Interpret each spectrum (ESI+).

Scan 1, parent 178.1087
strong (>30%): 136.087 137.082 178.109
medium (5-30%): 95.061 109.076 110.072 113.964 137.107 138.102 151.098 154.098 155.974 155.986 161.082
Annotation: The ion is C8H12N5+. Elutes at 6.1 min.
Peak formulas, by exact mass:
178.109 = precursor
161.082 = C8H9N4+ loss of NH3
151.098 = C7H11N4+ loss of HCN
138.102 = C7H12N3+ loss of CN2
137.082 = C6H9N4+ loss of C2H3N
136.087 = C7H10N3+ loss of CH2N2
110.072 = C5H8N3+ loss of C3H4N2
109.076 = C6H9N2+ loss of C2H3N3
95.061 = C5H7N2+ loss of C3H5N3

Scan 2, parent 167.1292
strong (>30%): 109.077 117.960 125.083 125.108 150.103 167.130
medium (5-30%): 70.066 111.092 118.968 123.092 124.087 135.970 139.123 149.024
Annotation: C8H15N4+; most likely C8H14N4 as [M+H]+. No structure assigned. Elutes at 10.5 min.
Peak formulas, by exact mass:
167.130 = precursor
150.103 = C8H12N3+ loss of NH3
125.108 = C7H13N2+ loss of CH2N2
125.083 = C5H9N4+ loss of C3H6
124.087 = C6H10N3+ loss of C2H5N
123.092 = C7H11N2+ loss of CH4N2
111.092 = C6H11N2+ loss of C2H4N2
109.077 = C6H9N2+ loss of C2H6N2
70.066 = C4H8N+ loss of C4H7N3

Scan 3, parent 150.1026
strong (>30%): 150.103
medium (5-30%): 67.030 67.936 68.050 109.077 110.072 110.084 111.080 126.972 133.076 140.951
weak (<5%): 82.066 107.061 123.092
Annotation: The ion is C8H12N3+. Elutes at 10.6 min.
Peak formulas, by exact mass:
150.103 = precursor
133.076 = C8H9N2+ loss of NH3
123.092 = C7H11N2+ loss of HCN
110.072 = C5H8N3+ loss of C3H4
109.077 = C6H9N2+ loss of C2H3N
107.061 = C6H7N2+ loss of C2H5N
82.066 = C5H8N+ loss of C3H4N2
68.050 = C4H6N+ loss of C4H6N2
67.030 = C3H3N2+ loss of C5H9N

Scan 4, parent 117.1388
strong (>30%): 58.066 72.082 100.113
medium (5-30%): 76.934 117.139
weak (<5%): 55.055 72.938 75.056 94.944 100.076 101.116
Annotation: C6H17N2+; most likely C6H16N2 as [M+H]+. No structure assigned. Likely class: Organonitrogen compounds. Elutes at 6.0 min.
Peak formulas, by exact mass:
117.139 = precursor
100.113 = C6H14N+ loss of NH3
72.082 = C4H10N+ loss of C2H7N
58.066 = C3H8N+ loss of C3H9N

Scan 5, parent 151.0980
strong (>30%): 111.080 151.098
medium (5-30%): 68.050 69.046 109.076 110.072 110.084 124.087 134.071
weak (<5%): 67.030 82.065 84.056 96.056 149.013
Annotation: The ion is C7H11N4+. Elutes at 6.0 min.
Peak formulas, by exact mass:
151.098 = precursor
134.071 = C7H8N3+ loss of NH3
124.087 = C6H10N3+ loss of HCN
110.072 = C5H8N3+ loss of C2H3N
109.076 = C6H9N2+ loss of CH2N2
69.046 = C3H5N2+ loss of C4H6N2
68.050 = C4H6N+ loss of C3H5N3

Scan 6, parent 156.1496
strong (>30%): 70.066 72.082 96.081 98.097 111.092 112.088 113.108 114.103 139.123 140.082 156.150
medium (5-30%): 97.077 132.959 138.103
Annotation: C8H18N3+; most likely C8H17N3 as [M+H]+. No structure assigned. Elutes at 10.5 min.
Peak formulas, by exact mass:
156.150 = precursor
139.123 = C8H15N2+ loss of NH3
114.103 = C5H12N3+ loss of C3H6
113.108 = C6H13N2+ loss of C2H5N
112.088 = C5H10N3+ loss of C3H8
111.092 = C6H11N2+ loss of C2H7N
98.097 = C6H12N+ loss of C2H6N2
97.077 = C5H9N2+ loss of C3H9N
96.081 = C6H10N+ loss of C2H8N2
72.082 = C4H10N+ loss of C4H8N2
70.066 = C4H8N+ loss of C4H10N2

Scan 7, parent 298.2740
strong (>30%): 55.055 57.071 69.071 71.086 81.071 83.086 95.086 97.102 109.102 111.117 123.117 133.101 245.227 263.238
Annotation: Tentative composition C18H36NO2+. Elutes at 10.5 min.
Peak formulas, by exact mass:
263.238 = C18H31O+ loss of H2O + NH3
245.227 = C18H29+ loss of 2 H2O + NH3
133.101 = C10H13+
123.117 = C9H15+
111.117 = C8H15+
109.102 = C8H13+
97.102 = C7H13+
95.086 = C7H11+
83.086 = C6H11+
81.071 = C6H9+
71.086 = C5H11+
69.071 = C5H9+
57.071 = C4H9+
55.055 = C4H7+

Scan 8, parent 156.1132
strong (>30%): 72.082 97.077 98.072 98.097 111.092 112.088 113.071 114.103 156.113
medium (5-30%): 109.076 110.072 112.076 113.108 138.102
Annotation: The ion is C7H14N3O+. Elutes at 6.0 min.
Peak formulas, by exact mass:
156.113 = precursor
138.102 = C7H12N3+ loss of H2O
114.103 = C5H12N3+ loss of C2H2O
113.108 = C6H13N2+ loss of HNCO
113.071 = C5H9N2O+ loss of C2H5N
112.088 = C5H10N3+ loss of C2H4O
112.076 = C6H10NO+ loss of CH4N2
111.092 = C6H11N2+ loss of CH3NO
110.072 = C5H8N3+ loss of C2H6O
109.076 = C6H9N2+ loss of CH5NO
98.097 = C6H12N+ loss of CH2N2O
98.072 = C4H8N3+ loss of C3H6O
97.077 = C5H9N2+ loss of C2H5NO
72.082 = C4H10N+ loss of C3H4N2O

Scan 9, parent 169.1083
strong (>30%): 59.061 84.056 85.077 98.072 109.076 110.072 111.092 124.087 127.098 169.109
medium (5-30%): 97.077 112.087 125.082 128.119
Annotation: The ion is C7H13N4O+. Elutes at 5.3 min.
Peak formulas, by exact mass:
169.109 = precursor
127.098 = C5H11N4+ loss of C2H2O
125.082 = C5H9N4+ loss of C2H4O
124.087 = C6H10N3+ loss of CH3NO
112.087 = C5H10N3+ loss of C2H3NO
111.092 = C6H11N2+ loss of CH2N2O
110.072 = C5H8N3+ loss of C2H5NO
109.076 = C6H9N2+ loss of CH4N2O
98.072 = C4H8N3+ loss of C3H5NO
97.077 = C5H9N2+ loss of C2H4N2O
85.077 = C4H9N2+ loss of C3H4N2O
84.056 = C3H6N3+ loss of C4H7NO
59.061 = C2H7N2+

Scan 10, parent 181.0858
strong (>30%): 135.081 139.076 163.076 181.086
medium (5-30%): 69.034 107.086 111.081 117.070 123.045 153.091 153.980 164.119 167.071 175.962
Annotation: C10H13O3+; most likely C10H12O3 as [M+H]+. No structure assigned. Elutes at 10.4 min.
Peak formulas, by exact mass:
181.086 = precursor
167.071 = C9H11O3+ loss of CH2
163.076 = C10H11O2+ loss of H2O
153.091 = C9H13O2+ loss of CO
139.076 = C8H11O2+ loss of C2H2O
135.081 = C9H11O+ loss of CH2O2
123.045 = C7H7O2+ loss of C3H6O
117.070 = C9H9+ loss of CH2O2 + H2O
111.081 = C7H11O+ loss of C3H2O2
107.086 = C8H11+ loss of C2H2O3
69.034 = C4H5O+

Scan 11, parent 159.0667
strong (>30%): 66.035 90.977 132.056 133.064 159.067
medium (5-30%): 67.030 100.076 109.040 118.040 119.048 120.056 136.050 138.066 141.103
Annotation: The ion is C8H7N4+. Elutes at 5.7 min.
Peak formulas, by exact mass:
159.067 = precursor
132.056 = C7H6N3+ loss of HCN
120.056 = C6H6N3+ loss of C2HN
118.040 = C6H4N3+ loss of C2H3N
67.030 = C3H3N2+ loss of C5H4N2
66.035 = C4H4N+ loss of C4H3N3

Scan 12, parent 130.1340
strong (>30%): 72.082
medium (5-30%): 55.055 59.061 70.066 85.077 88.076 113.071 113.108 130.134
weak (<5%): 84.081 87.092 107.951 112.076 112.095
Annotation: C6H16N3+; most likely C6H15N3 as [M+H]+. No structure assigned. Likely class: Organonitrogen compounds. Elutes at 10.6 min.
Peak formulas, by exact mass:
130.134 = precursor
113.108 = C6H13N2+ loss of NH3
87.092 = C4H11N2+ loss of C2H5N
85.077 = C4H9N2+ loss of C2H7N
84.081 = C5H10N+ loss of CH6N2
72.082 = C4H10N+ loss of C2H6N2
70.066 = C4H8N+ loss of C2H8N2
59.061 = C2H7N2+ loss of C4H9N
55.055 = C4H7+ loss of C2H9N3
Ranked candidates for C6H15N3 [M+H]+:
N'-(1-aminoethenyl)butane-1,4-diamine, C=C(N)NCCCCN: 0.14
1,4,7-Triazacyclononane, C1CNCCNCCN1: 0.04
N-(4-aminobutyl)-N'-methylmethanimidamide, CN=CNCCCCN: 0.04
not listed: 0.78

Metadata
Acquired on: Q Exactive
Sample metadata: run type: blank
Data set: samples run for paper
